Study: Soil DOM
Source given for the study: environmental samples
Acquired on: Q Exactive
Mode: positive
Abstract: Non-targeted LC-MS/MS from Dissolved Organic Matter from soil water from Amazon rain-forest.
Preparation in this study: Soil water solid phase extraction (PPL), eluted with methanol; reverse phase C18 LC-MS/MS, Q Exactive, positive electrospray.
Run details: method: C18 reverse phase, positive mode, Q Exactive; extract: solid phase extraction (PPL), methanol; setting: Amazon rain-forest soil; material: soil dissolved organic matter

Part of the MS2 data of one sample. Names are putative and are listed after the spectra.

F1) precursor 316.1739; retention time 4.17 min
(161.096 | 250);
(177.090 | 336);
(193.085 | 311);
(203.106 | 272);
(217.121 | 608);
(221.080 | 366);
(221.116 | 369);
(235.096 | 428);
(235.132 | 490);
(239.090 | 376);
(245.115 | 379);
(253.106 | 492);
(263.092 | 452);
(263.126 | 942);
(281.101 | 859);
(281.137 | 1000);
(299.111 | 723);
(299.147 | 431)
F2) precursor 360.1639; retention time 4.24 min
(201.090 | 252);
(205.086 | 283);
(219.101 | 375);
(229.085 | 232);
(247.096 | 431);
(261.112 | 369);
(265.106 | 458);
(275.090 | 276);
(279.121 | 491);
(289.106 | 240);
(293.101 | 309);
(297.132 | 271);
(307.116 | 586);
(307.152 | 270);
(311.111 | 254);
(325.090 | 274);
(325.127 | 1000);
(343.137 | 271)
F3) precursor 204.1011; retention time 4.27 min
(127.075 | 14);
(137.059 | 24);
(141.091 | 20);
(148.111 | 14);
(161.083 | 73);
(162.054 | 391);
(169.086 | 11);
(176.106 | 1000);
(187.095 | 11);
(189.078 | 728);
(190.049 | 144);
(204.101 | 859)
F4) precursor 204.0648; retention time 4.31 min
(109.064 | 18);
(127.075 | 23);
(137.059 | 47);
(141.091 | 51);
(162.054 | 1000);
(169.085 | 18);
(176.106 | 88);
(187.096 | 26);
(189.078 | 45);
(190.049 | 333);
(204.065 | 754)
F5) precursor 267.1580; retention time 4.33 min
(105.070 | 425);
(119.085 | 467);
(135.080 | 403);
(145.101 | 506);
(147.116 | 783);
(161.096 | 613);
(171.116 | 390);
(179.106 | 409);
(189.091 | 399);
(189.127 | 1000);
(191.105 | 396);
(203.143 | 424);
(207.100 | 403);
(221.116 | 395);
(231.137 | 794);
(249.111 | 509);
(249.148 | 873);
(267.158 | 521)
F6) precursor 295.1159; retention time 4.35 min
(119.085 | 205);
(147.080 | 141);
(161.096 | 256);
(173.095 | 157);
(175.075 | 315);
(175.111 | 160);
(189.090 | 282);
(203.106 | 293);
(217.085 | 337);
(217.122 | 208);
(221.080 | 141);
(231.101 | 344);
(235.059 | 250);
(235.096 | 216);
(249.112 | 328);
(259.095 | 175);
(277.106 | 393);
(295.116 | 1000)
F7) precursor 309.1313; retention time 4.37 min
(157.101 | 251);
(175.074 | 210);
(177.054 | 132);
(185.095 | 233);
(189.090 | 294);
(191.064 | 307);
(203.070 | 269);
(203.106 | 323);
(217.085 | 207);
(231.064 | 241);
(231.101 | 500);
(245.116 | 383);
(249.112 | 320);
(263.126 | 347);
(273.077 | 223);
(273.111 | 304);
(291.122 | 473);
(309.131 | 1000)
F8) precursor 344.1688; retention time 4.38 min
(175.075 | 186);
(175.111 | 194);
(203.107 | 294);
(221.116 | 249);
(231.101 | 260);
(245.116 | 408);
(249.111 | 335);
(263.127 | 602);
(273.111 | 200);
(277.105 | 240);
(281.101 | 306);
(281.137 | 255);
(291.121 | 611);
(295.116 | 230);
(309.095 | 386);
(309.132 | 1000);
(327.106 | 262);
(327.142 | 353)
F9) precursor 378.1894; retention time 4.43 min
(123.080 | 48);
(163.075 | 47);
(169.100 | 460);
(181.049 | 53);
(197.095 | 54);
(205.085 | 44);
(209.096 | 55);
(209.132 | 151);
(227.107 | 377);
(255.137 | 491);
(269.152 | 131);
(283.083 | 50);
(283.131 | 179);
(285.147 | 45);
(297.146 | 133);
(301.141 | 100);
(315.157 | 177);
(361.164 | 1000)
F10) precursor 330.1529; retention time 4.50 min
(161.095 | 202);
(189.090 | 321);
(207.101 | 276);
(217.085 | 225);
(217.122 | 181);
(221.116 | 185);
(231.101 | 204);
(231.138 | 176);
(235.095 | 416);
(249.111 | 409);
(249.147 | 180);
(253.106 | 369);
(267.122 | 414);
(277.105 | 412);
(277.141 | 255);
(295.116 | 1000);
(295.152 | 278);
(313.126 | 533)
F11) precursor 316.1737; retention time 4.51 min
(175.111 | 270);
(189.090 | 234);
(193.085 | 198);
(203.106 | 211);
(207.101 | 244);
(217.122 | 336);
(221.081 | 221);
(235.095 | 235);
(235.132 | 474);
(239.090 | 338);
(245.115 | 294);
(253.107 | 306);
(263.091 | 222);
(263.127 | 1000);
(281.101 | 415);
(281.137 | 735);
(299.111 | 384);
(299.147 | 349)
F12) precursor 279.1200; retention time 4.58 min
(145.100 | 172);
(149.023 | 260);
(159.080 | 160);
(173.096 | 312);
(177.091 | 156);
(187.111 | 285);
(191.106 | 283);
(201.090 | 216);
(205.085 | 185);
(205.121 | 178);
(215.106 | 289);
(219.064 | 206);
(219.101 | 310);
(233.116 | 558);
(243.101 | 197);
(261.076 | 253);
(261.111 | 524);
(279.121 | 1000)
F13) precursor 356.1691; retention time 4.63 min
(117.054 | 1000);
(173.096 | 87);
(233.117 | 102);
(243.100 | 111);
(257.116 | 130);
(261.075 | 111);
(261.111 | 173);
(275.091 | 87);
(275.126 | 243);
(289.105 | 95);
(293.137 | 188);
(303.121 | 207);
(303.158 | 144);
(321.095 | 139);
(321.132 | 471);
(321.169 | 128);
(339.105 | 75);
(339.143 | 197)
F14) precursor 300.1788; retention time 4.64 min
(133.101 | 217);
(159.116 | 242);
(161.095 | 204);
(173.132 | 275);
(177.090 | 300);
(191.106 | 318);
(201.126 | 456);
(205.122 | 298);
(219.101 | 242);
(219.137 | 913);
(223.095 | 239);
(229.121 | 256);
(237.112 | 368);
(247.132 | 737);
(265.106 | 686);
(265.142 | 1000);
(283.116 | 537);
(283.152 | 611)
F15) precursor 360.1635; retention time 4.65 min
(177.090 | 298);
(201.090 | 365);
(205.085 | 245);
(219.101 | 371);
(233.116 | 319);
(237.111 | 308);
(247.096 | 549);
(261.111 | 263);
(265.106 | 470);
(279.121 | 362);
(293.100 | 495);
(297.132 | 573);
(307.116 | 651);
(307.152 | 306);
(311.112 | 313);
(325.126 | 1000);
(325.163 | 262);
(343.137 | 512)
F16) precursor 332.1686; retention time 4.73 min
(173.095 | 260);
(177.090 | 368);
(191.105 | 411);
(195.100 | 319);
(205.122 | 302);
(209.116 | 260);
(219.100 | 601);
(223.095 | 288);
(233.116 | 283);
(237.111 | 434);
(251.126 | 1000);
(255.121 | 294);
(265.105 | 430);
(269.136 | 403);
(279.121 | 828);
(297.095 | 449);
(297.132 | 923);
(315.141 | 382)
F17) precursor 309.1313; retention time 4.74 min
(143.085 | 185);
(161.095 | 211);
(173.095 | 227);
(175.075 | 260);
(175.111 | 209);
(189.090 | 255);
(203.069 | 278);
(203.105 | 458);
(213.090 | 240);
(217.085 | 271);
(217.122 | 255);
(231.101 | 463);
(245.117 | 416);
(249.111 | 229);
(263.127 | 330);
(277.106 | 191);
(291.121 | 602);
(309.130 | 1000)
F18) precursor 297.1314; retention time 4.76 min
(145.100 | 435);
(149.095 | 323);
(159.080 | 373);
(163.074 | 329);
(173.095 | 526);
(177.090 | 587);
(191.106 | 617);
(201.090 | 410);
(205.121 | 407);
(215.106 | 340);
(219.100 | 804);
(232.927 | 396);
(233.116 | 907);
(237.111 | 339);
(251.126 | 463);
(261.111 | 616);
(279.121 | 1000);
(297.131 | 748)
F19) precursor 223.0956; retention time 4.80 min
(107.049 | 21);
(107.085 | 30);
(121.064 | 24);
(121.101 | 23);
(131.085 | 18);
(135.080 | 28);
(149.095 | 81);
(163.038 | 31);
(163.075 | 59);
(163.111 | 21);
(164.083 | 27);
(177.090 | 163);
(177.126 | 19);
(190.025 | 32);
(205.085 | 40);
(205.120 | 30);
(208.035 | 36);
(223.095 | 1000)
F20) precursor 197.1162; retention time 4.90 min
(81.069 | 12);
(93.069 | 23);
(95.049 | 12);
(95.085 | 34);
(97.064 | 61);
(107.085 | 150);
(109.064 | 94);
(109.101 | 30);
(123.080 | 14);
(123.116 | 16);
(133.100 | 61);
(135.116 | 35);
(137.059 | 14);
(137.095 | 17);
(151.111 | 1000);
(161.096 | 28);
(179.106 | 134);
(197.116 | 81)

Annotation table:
F1 (316.1739): Likely formula C15H22O6 ([M+NH4]+, ion C15H26NO6+).
F2 (360.1639): Fragment formulas: 325.127 C16H21O7+, 307.116 C16H19O6+, 279.121 C15H19O5+, 265.106 C14H17O5+, 247.096 C14H15O4+, 219.101 C13H15O3+. Likely formula C16H22O8 ([M+NH4]+, ion C16H26NO8+).
F3 (204.1011): Fragment formulas: 176.106 C11H14NO+, 162.054 C9H8NO2+. Composition C12H14NO2+; not identified further.
F4 (204.0648): Fragments: 190.049 C10H8NO3+, 162.054 C9H8NO2+, 137.059 C8H9O2+. Likely formula C11H9NO3 ([M+H]+, ion C11H10NO3+).
Structure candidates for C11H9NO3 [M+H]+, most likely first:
  methyl 4-oxo-1H-quinoline-2-carboxylate, COC(=O)c1cc(=O)c2ccccc2[nH]1 0.25
  not listed 0.75
F5 (267.1580): Fragments: 249.148 C15H21O3+, 189.127 C13H17O+. Composition C15H23O4+; not identified further.
F6 (295.1159): Main product ions: 277.106 C15H17O5+, 249.112 C14H17O4+, 231.101 C14H15O3+, 217.085 C13H13O3+. Composition C15H19O6+; not identified further.
F7 (309.1313): Fragments: 291.122 C16H19O5+, 263.126 C15H19O4+, 249.112 C14H17O4+, 245.116 C15H17O3+, 231.101 C14H15O3+, 203.106 C13H15O2+. Composition C16H21O6+; not identified further. Co-elutes with F8, which gives this ion as a fragment: possibly formed in the source.
F8 (344.1688): Likely formula C16H22O7 ([M+NH4]+, ion C16H26NO7+).
F9 (378.1894): Likely formula C20H24O6 ([M+NH4]+, ion C20H28NO6+).
F10 (330.1529): Likely formula C15H20O7 ([M+NH4]+, ion C15H24NO7+).
F11 (316.1737): Likely formula C15H22O6 ([M+NH4]+, ion C15H26NO6+).
F12 (279.1200): Composition C15H19O5+; not identified further.
F13 (356.1691): Assigned ions: 321.132 C17H21O6+, 117.054 C5H9O3+. Likely formula C17H22O7 ([M+NH4]+, ion C17H26NO7+).
F14 (300.1788): Fragments: 283.152 C15H23O5+, 265.142 C15H21O4+, 247.132 C15H19O3+, 237.112 C13H17O4+, 219.137 C14H19O2+, 201.126 C14H17O+. Likely formula C15H22O5 ([M+NH4]+, ion C15H26NO5+).
F15 (360.1635): Peaks explained: 343.137 C16H23O8+, 325.126 C16H21O7+, 307.116 C16H19O6+, 297.132 C15H21O6+, 293.100 C15H17O6+, 247.096 C14H15O4+. Likely formula C16H22O8 ([M+NH4]+, ion C16H26NO8+).
F16 (332.1686): Likely formula C15H22O7 ([M+NH4]+, ion C15H26NO7+).
F17 (309.1313): Assigned ions: 291.121 C16H19O5+, 231.101 C14H15O3+, 203.105 C13H15O2+. Composition C16H21O6+; not identified further.
F18 (297.1314): Composition C15H21O6+; not identified further.
F19 (223.0956): Composition C12H15O4+; not identified further.
F20 (197.1162): Likely formula C11H16O3 ([M+H]+, ion C11H17O3+).
